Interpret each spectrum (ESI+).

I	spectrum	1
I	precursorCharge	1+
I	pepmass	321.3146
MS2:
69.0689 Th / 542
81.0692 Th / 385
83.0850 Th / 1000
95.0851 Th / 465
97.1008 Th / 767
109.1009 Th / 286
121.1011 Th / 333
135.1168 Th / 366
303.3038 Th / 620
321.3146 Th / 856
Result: Composition C22H41O+; not identified further. tR 5.6 min.

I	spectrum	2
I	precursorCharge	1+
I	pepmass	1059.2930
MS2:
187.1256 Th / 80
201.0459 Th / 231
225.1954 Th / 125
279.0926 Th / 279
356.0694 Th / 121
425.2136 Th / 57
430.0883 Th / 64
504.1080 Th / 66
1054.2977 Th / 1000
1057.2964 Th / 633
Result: No confident match or formula. tR 6.0 min.

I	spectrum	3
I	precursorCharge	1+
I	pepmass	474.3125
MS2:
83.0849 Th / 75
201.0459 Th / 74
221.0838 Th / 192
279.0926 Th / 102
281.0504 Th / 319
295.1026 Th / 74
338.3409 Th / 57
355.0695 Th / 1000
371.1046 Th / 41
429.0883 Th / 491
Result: Unknown. tR 6.3 min.

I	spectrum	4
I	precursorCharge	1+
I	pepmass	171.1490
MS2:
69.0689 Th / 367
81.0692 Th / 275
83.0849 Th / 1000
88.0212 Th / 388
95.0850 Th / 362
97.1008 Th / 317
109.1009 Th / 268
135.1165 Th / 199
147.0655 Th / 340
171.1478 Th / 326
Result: Ion C9H19N2O+, likely [M+H]+ of C9H18N2O; structure open. tR 6.3 min.
Possible structures for C9H18N2O [M+H]+ (probability): 7% O=NN1CCCCCCCCC1 (in silico) | 7% 1-Cyclohexyl-3-ethylurea, CCNC(=O)NC1CCCCC1 | 86% none of these

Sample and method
Acquired on: SYNAPT G2-Si
This injection: method: SYNAPT G2-Si, ion mobility LC-MS; run type: blank
Project: Evaluation of Ion Mobility Spectrometry for Improving Constitutional Assignment in Natural Products Mixtures
